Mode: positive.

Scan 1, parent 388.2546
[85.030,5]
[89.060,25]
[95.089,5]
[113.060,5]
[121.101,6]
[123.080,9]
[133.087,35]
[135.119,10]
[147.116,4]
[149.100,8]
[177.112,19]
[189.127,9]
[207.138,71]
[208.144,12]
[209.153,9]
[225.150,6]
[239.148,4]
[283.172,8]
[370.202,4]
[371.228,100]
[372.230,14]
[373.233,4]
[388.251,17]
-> Composition C16H38NO9+; not identified further. Class: Organooxygen compounds. RT 2.2 min.
Peaks:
  388.251: C16H38NO9+ (precursor)
  371.228: C16H35O9+ (NH3 lost)
  239.148: C10H23O6+
  209.153: C13H21O2+
  207.138: C13H19O2+
  189.127: C13H17O+
  177.112: C8H17O4+
  147.116: C11H15+
  123.080: C8H11O+
  121.101: C9H13+
  113.060: C6H9O2+
  89.060: C4H9O2+

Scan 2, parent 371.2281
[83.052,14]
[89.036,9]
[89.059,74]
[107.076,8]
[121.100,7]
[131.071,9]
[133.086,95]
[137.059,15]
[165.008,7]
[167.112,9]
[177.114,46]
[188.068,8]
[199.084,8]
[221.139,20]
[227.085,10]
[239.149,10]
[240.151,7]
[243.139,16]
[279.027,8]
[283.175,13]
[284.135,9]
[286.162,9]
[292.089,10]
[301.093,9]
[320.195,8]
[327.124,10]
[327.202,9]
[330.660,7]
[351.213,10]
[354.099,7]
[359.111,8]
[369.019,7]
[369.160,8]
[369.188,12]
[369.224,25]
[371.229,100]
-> Composition C16H35O9+; not identified further. RT 2.2 min.
Peaks:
  371.229: C16H35O9+ (precursor)
  327.202: C14H31O8+ (C2H4O lost)
  283.175: C12H27O7+ (C4H8O2 lost)
  239.149: C10H23O6+
  221.139: C10H21O5+
  137.059: C8H9O2+
  133.086: C6H13O3+
  131.071: C6H11O3+
  89.059: C4H9O2+

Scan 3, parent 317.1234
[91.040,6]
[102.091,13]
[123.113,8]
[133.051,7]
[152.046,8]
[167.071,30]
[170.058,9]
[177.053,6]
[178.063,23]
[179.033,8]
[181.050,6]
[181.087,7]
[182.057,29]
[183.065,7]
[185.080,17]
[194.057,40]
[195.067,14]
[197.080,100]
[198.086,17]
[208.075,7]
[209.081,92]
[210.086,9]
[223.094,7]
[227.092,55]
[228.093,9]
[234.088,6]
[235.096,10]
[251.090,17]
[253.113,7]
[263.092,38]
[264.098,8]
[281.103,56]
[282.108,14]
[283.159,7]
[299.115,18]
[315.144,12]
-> Ion C14H21O8+, likely [M+H]+ of C14H20O8; structure open. RT 2.0 min.
Peaks:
  263.092: C14H15O5+ (3 H2O lost)
  251.090: C13H15O5+ (CH6O3 lost)
  235.096: C13H15O4+ (CH6O4 lost)
  227.092: C11H15O5+ (C3H6O3 lost)
  209.081: C11H13O4+
  197.080: C10H13O4+
  194.057: C10H10O4+•
  185.080: C9H13O4+
  183.065: C9H11O4+
  182.057: C9H10O4+•
  181.050: C9H9O4+
  178.063: C10H10O3+•
  167.071: C9H11O3+
  91.040: C3H7O3+

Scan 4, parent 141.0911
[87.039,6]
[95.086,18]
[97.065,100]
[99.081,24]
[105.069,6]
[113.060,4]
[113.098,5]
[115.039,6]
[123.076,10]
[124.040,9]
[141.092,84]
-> Composition C8H13O2+; not identified further. RT 0.7 min.
Peaks:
  141.092: C8H13O2+ (precursor)
  113.060: C6H9O2+ (C2H4 lost)
  105.069: C8H9+ (2 H2O lost)
  99.081: C6H11O+ (C2H2O lost)
  97.065: C6H9O+ (C2H4O lost)
  95.086: C7H11+ (CH2O2 lost)
Structure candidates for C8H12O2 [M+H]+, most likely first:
  0.12 1,4-dioxaspiro[4.5]dec-6-ene, C1=CC2(CCC1)OCCO2
  0.05 9-methylidene-1,4-dioxaspiro[4.4]nonane, C=C1CCCC12OCCO2
  0.04 2,3,5,6,7,8-hexahydro-1,4-benzodioxine, C1CCC2=C(C1)OCCO2
  0.79 other

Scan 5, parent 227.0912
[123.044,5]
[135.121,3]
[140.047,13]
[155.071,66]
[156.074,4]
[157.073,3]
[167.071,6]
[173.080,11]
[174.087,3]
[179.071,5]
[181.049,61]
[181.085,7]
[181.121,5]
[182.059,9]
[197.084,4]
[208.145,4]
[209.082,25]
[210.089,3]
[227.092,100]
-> Ion C11H15O5+, likely [M+H]+ of C11H14O5; structure open. RT 2.2 min.
Peaks:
  227.092: C11H15O5+ (precursor)
  181.085: C10H13O3+ (CH2O2 lost)
  181.049: C9H9O4+ (C2H6O lost)
  179.071: C10H11O3+ (CH4O2 lost)
  173.080: C8H13O4+ (C3H2O lost)
  167.071: C9H11O3+ (C2H4O2 lost)
  155.071: C8H11O3+ (C3H4O2 lost)
  140.047: C7H8O3+•
  123.044: C7H7O2+
Structure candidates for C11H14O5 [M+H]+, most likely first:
  0.33 COc1cc(C(=O)CCO)cc(OC)c1O
  0.15 3-hydroxy-1-(2-hydroxy-4,5-dimethoxyphenyl)propan-1-one, COc1cc(O)c(C(=O)CCO)cc1OC
  0.06 3-hydroxy-1-(3-hydroxy-4,5-dimethoxyphenyl)propan-1-one, COc1cc(C(=O)CCO)cc(O)c1OC
  0.03 3-hydroxy-1-(2-hydroxy-4,6-dimethoxyphenyl)propan-1-one, COc1cc(O)c(C(=O)CCO)c(OC)c1
  0.43 other

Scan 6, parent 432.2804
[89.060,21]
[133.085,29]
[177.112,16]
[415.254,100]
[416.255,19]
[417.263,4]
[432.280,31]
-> Composition C18H42NO10+; not identified further. This ion alone may not settle the call. RT 2.4 min.
Peaks:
  432.280: C18H42NO10+ (precursor)
  415.254: C18H39O10+ (NH3 lost)
  177.112: C8H17O4+
  133.085: C6H13O3+
  89.060: C4H9O2+

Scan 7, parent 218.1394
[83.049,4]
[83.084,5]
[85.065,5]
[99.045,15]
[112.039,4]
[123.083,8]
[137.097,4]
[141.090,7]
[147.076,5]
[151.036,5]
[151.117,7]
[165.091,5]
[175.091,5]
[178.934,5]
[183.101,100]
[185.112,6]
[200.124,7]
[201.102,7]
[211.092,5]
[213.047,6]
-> Composition C10H20NO4+; not identified further. RT 1.2 min.
Peaks:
  183.101: C10H15O3+ (H2O + NH3 lost)
  165.091: C10H13O2+ (2 H2O + NH3 lost)
  141.090: C8H13O2+ (C2H7NO2 lost)
  112.039: C5H6NO2+
  85.065: C5H9O+
  83.049: C5H7O+

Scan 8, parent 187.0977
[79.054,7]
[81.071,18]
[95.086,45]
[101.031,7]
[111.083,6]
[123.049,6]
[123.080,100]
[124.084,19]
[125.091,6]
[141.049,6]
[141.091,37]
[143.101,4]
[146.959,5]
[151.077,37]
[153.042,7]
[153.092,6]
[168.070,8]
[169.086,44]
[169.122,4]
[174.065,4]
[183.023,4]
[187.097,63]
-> Ion C9H15O4+, likely [M+H]+ of C9H14O4; structure open. RT 2.2 min.
Peaks:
  187.097: C9H15O4+ (precursor)
  169.086: C9H13O3+ (H2O lost)
  141.091: C8H13O2+ (CH2O2 lost)
  123.080: C8H11O+ (CH2O2 + H2O lost)
  95.086: C7H11+ (C2H4O4 lost)
  79.054: C6H7+
Structure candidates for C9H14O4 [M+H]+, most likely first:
  0.06 3-(7-oxooxepan-2-yl)propanoic acid, O=C(O)CCC1CCCCC(=O)O1
  0.94 other

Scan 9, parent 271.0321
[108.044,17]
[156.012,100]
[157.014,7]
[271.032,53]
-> [M+H]+, C9H10N4O2S2, Cc1nnc(NS(=O)(=O)c2ccc(N)cc2)s1, sulfamethizole [level 2]. Class: Benzenoids > Benzene and substituted derivatives. RT 2.1 min.
Peaks:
  271.032: C9H11N4O2S2+ (precursor)
  156.012: C6H6NO2S+ (*S(=O)(=O)c1ccc(N)cc1)
  108.044: C6H6NO+

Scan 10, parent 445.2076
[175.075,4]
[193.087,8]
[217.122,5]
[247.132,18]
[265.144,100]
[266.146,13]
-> C21H32O10, [M+H]+, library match (level 2). SMILES C12(C)CC(OC3OC(CO)C(O)C(O)C3O)CC(C)(CO1)C2(O)C=CC(C)=CC(=O)O Isomers are not excluded. Compound class: Lipids and lipid-like molecules / Prenol lipids. RT 2.3 min.
Peaks:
  265.144: C15H21O4+
  247.132: C15H19O3+
  217.122: C14H17O2+

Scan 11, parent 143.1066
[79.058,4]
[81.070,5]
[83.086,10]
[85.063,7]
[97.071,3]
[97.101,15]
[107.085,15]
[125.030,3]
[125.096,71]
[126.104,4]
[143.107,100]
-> Ion C8H15O2+, likely [M+H]+ of C8H14O2; structure open. Class: Lactones. RT 0.8 min.
Peaks:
  143.107: C8H15O2+ (precursor)
  125.096: C8H13O+ (H2O lost)
  107.085: C8H11+ (2 H2O lost)
  97.101: C7H13+ (CH2O2 lost)
  83.086: C6H11+ (C2H4O2 lost)
  81.070: C6H9+ (C2H6O2 lost)
Structure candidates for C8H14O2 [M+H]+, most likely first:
  0.33 CCCC1CCCC(=O)O1
  0.12 gamma-Octanolactone, CCCCC1CCC(=O)O1
  0.55 other

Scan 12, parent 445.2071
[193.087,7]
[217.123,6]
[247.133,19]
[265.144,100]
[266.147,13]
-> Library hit: CC(C=CC1(O)C2(C)COC1(C)CC(OC1OC(CO)C(O)C(O)C1O)C2)=CC(=O)O; C21H32O10; [M+H]+. No standard was run, so an isomer is possible. Class: Lipids and lipid-like molecules / Prenol lipids. RT 2.4 min.
Peaks:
  265.144: C15H21O4+
  247.133: C15H19O3+
  217.123: C14H17O2+

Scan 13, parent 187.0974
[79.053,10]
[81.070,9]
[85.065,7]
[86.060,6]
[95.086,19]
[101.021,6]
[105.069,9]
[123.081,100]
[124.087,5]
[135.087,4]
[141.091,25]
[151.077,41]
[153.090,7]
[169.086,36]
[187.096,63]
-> Ion C9H15O4+, likely [M+H]+ of C9H14O4; structure open. RT 2.1 min.
Peaks:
  187.096: C9H15O4+ (precursor)
  169.086: C9H13O3+ (H2O lost)
  141.091: C8H13O2+ (CH2O2 lost)
  123.081: C8H11O+ (CH2O2 + H2O lost)
  105.069: C8H9+ (CH6O4 lost)
  95.086: C7H11+ (C2H4O4 lost)
  85.065: C5H9O+
  81.070: C6H9+
  79.053: C6H7+
Structure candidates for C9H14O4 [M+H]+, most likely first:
  0.06 3-(7-oxooxepan-2-yl)propanoic acid, O=C(O)CCC1CCCCC(=O)O1
  0.94 other

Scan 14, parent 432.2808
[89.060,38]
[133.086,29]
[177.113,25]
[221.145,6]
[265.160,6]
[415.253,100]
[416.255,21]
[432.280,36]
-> Composition C18H42NO10+; not identified further. This ion alone may not settle the call. RT 2.4 min.
Peaks:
  432.280: C18H42NO10+ (precursor)
  415.253: C18H39O10+ (NH3 lost)
  133.086: C6H13O3+
  89.060: C4H9O2+

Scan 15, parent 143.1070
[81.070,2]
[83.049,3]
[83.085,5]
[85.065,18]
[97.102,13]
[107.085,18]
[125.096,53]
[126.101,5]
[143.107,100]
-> Composition C8H15O2+; not identified further. RT 0.9 min.
Peaks:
  143.107: C8H15O2+ (precursor)
  125.096: C8H13O+ (H2O lost)
  107.085: C8H11+ (2 H2O lost)
  97.102: C7H13+ (CH2O2 lost)
  85.065: C5H9O+ (C3H6O lost)
  83.085: C6H11+ (C2H4O2 lost)
  83.049: C5H7O+ (C3H8O lost)
  81.070: C6H9+ (C2H6O2 lost)

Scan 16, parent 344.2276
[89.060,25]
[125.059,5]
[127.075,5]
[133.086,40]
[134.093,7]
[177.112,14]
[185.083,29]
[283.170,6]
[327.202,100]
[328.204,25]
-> Best structure, with high confidence: heptaethylene glycol, OCCOCCOCCOCCOCCOCCOCCO (C14H30O8, [M+NH4]+). Class: Organooxygen compounds. RT 2.1 min.
Peaks:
  327.202: C14H31O8+ (NH3 lost)
  177.112: C8H17O4+ (*CCOCCOCCOCCO)
  133.086: C6H13O3+ (*CCOCCOCCO)
  127.075: C7H11O2+
  125.059: C7H9O2+
  89.060: C4H9O2+ (*CCOCCO)
Structure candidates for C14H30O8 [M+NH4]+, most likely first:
  0.93 heptaethylene glycol, OCCOCCOCCOCCOCCOCCOCCO
  0.07 other

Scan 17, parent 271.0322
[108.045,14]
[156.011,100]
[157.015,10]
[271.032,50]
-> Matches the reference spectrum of sulfamethizole. Formula C9H10N4O2S2, ion [M+H]+, structure Cc1nnc(NS(=O)(=O)c2ccc(N)cc2)s1. RT 2.1 min.
Peaks:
  271.032: C9H11N4O2S2+ (precursor)
  156.011: C6H6NO2S+ (*S(=O)(=O)c1ccc(N)cc1)
  108.045: C6H6NO+

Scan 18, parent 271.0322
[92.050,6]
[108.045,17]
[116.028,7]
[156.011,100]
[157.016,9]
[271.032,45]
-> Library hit: sulfamethizole; C9H10N4O2S2; [M+H]+; Cc1nnc(NS(=O)(=O)c2ccc(N)cc2)s1. RT 2.1 min.
Peaks:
  271.032: C9H11N4O2S2+ (precursor)
  156.011: C6H6NO2S+ (*S(=O)(=O)c1ccc(N)cc1)
  116.028: C3H6N3S+
  108.045: C6H6NO+
  92.050: C6H6N+ (*c1ccc(N)cc1)
